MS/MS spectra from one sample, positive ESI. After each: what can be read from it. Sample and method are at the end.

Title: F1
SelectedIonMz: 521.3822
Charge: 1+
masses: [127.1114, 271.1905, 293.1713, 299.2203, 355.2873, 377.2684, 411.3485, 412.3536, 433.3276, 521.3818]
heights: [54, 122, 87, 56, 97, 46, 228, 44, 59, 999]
C29H54NaO6+; most likely C29H54O6 as [M+Na]+. No structure assigned. Likely class: Glycerolipids. Estimated probability 0.97. tR 10.8 min.
Peak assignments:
  m/z 127.1114 C8H15O+
  m/z 299.2203 C15H32NaO4+
  m/z 355.2873 C21H39O4+ (loss of C8H15NaO2)
  m/z 377.2684 C21H38NaO4+ (loss of C8H16O2)
  m/z 521.3818 C29H54NaO6+ (precursor)

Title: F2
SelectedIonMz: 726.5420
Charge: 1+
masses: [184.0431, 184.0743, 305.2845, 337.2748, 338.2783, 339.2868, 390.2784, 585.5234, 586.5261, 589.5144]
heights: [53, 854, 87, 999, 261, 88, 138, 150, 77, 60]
Composition C41H77NO7P+; not identified further. Likely class: Glycerophospholipids. Estimated probability 0.99. tR 10.3 min.
Peak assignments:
  m/z 184.0743 C5H15NO4P+
  m/z 305.2845 C21H37O+
  m/z 337.2748 C21H37O3+
  m/z 390.2784 C20H41NO4P+
  m/z 585.5234 C39H69O3+ (loss of C2H8NO4P)

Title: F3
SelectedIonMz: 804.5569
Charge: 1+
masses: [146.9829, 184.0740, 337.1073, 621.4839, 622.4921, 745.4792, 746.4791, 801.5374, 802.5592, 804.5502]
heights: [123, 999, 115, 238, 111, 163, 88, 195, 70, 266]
Lipid PC 38:7 (C46H78NO8P, [M+H]+); chains and positions are not fixed. Estimated probability 0.90. tR 10.4 min.
Peak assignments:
  m/z 184.0740 C5H15NO4P+
  m/z 745.4792 C43H70O8P+ (loss of C3H9N)
  m/z 746.4791 C42H69NO8P+ (loss of C4H10)
  m/z 804.5502 C46H79NO8P+ (precursor)

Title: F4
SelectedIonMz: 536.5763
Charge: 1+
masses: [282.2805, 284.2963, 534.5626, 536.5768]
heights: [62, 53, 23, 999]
Composition C36H74NO+; not identified further. Estimated probability 0.99. tR 11.6 min.
Ranked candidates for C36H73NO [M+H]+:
  N-octadecyloctadecanamide, CCCCCCCCCCCCCCCCCCNC(=O)CCCCCCCCCCCCCCCCC, p=22%
  16-methyl-N-(16-methylheptadecyl)heptadecanamide, CC(C)CCCCCCCCCCCCCCCNC(=O)CCCCCCCCCCCCCCC(C)C, p=7%
  not listed, p=71%
Peak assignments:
  m/z 282.2805 C18H36NO+
  m/z 284.2963 C18H38NO+
  m/z 536.5768 C36H74NO+ (precursor)

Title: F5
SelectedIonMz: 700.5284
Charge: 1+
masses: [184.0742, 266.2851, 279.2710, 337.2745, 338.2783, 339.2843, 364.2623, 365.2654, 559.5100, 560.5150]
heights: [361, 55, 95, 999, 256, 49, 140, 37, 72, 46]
Composition C39H75NO7P+; not identified further. Likely class: Glycerophospholipids. Estimated probability 1.00. tR 10.0 min.
Peak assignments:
  m/z 184.0742 C5H15NO4P+
  m/z 266.2851 C18H36N+
  m/z 279.2710 C19H35O+
  m/z 337.2745 C21H37O3+
  m/z 364.2623 C18H39NO4P+
  m/z 559.5100 C37H67O3+ (loss of C2H8NO4P)

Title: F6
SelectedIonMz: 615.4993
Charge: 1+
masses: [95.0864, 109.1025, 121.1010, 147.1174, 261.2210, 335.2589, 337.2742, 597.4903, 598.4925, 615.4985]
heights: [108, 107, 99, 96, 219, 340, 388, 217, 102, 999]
Composition C39H67O5+; not identified further. Likely class: Glycerolipids. Estimated probability 1.00. tR 9.9 min.
Peak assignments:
  m/z 95.0864 C7H11+
  m/z 109.1025 C8H13+
  m/z 121.1010 C9H13+
  m/z 147.1174 C11H15+
  m/z 261.2210 C18H29O+
  m/z 335.2589 C21H35O3+
  m/z 337.2742 C21H37O3+
  m/z 597.4903 C39H65O4+ (loss of H2O)
  m/z 615.4985 C39H67O5+ (precursor)

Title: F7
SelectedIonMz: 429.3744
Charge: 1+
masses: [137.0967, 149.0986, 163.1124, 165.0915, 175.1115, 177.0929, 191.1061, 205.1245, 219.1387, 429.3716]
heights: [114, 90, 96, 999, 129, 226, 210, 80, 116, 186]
Composition C29H49O2+; not identified further. Estimated probability 0.98. tR 10.7 min.
Ranked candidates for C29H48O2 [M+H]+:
  Cc1c(C)c2c(c(C)c1O)CCC(C)(C=CCC(C)CCCC(C)CCCC(C)C)O2, p=26%
  not listed, p=74%
Peak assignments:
  m/z 137.0967 C9H13O+
  m/z 163.1124 C11H15O+
  m/z 165.0915 C10H13O2+
  m/z 175.1115 C12H15O+
  m/z 177.0929 C11H13O2+
  m/z 205.1245 C13H17O2+
  m/z 219.1387 C14H19O2+
  m/z 429.3716 C29H49O2+ (precursor)

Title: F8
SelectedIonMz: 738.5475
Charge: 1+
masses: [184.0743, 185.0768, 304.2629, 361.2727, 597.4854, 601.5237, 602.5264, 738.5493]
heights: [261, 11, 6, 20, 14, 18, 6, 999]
Level 3: PC O-34:5 | C42H76NO7P | [M+H]+. tR 10.1 min.
Peak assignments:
  m/z 184.0743 C5H15NO4P+
  m/z 601.5237 C39H69O4+ (loss of C3H8NO3P)
  m/z 738.5493 C42H77NO7P+ (precursor)

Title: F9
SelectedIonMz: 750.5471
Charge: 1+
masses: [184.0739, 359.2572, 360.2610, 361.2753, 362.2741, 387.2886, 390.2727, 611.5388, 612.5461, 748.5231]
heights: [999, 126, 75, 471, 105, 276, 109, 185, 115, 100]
Composition C43H77NO7P+; not identified further. Likely class: Glycerophospholipids. Estimated probability 0.97. tR 10.2 min.
Peak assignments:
  m/z 184.0739 C5H15NO4P+
  m/z 361.2753 C23H37O3+
  m/z 611.5388 C41H71O3+ (loss of C2H6NO4P)

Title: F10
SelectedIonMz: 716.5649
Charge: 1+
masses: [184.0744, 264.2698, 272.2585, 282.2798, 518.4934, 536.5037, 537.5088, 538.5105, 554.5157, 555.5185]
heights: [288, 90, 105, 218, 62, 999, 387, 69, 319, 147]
C40H78NO9+; most likely C40H77NO9 as [M+H]+. No structure assigned. Estimated probability 0.99. tR 10.1 min.
Peak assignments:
  m/z 184.0744 C9H12O4+•
  m/z 264.2698 C18H34N+
  m/z 272.2585 C16H34NO2+
  m/z 282.2798 C18H36NO+
  m/z 518.4934 C34H64NO2+ (loss of C6H14O7)
  m/z 536.5037 C34H66NO3+ (loss of C6H12O6)
  m/z 554.5157 C34H68NO4+ (loss of C6H10O5)

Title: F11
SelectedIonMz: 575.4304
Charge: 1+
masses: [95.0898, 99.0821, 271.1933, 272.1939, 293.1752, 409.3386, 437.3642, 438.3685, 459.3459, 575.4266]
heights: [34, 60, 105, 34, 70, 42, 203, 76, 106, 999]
C33H60NaO6+; most likely C33H60O6 as [M+Na]+. No structure assigned. Likely class: Glycerolipids. Estimated probability 0.95. tR 11.3 min.
Peak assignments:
  m/z 459.3459 C27H48NaO4+ (loss of C6H12O2)
  m/z 575.4266 C33H60NaO6+ (precursor)

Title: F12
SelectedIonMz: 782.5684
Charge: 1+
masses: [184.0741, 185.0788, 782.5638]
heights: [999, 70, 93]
C44H81NO8P+; most likely C44H80NO8P as [M+H]+. No structure assigned. Estimated probability 0.91. tR 10.2 min.
Peak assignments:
  m/z 184.0741 C5H15NO4P+
  m/z 782.5638 C44H81NO8P+ (precursor)

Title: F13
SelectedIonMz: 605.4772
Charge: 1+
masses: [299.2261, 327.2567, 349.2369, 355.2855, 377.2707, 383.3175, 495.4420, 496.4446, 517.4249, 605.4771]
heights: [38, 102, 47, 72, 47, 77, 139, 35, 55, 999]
Ion formula probably C35H66NaO6+. tR 12.5 min.
Peak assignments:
  m/z 349.2369 C19H34NaO4+
  m/z 383.3175 C23H43O4+
  m/z 605.4771 C35H66NaO6+ (precursor)

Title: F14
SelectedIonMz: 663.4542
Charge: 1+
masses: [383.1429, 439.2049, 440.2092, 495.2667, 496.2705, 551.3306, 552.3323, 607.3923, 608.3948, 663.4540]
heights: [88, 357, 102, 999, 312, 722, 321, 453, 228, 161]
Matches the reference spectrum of Tris(2,4-di-tert-butylphenyl)phosphate. Formula C42H63O4P, ion [M+H]+, structure CC(C)(C)c1ccc(OP(=O)(Oc2ccc(C(C)(C)C)cc2C(C)(C)C)Oc2ccc(C(C)(C)C)cc2C(C)(C)C)c(C(C)(C)C)c1. tR 11.8 min.
Peak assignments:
  m/z 383.1429 C22H24O4P+
  m/z 439.2049 C26H32O4P+
  m/z 495.2667 C30H40O4P+ (loss of C12H24)
  m/z 551.3306 C34H48O4P+ (loss of C8H16)
  m/z 607.3923 C38H56O4P+ (loss of C4H8)
  m/z 663.4540 C42H64O4P+ (precursor)

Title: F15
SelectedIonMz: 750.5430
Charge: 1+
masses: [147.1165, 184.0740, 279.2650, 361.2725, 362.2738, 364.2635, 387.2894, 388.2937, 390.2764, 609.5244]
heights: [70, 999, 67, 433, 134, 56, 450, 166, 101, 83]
Composition C43H77NO7P+; not identified further. Likely class: Glycerophospholipids. Estimated probability 0.99. tR 9.7 min.
Peak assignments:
  m/z 147.1165 C11H15+
  m/z 184.0740 C5H15NO4P+
  m/z 387.2894 C25H39O3+
  m/z 390.2764 C20H41NO4P+

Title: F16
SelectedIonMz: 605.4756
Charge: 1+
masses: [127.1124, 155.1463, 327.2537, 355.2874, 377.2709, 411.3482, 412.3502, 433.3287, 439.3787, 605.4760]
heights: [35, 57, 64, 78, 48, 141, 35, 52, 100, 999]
Ion formula probably C35H66NaO6+. tR 12.3 min.
Peak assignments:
  m/z 127.1124 C8H15O+
  m/z 355.2874 C21H39O4+
  m/z 433.3287 C25H46NaO4+ (loss of C10H20O2)
  m/z 605.4760 C35H66NaO6+ (precursor)

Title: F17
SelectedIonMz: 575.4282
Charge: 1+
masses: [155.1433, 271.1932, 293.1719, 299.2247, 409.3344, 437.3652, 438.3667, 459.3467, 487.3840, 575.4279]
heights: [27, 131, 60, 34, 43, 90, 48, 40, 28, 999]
C33H60NaO6+; most likely C33H60O6 as [M+Na]+. No structure assigned. Likely class: Glycerolipids. Estimated probability 0.96. tR 11.3 min.
Peak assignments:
  m/z 155.1433 C10H19O+
  m/z 271.1932 C15H27O4+
  m/z 293.1719 C15H26NaO4+
  m/z 299.2247 C17H31O4+
  m/z 409.3344 C25H45O4+ (loss of C8H15NaO2)
  m/z 437.3652 C27H49O4+ (loss of C6H11NaO2)
  m/z 459.3467 C27H48NaO4+ (loss of C6H12O2)
  m/z 575.4279 C33H60NaO6+ (precursor)

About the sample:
Source given for the study: food metagenome
Instrument: maXis
Method: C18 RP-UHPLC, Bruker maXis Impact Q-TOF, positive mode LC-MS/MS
Material: food and beverage
Extract: ethanol
Data set: Global Foodomics dataset 3500
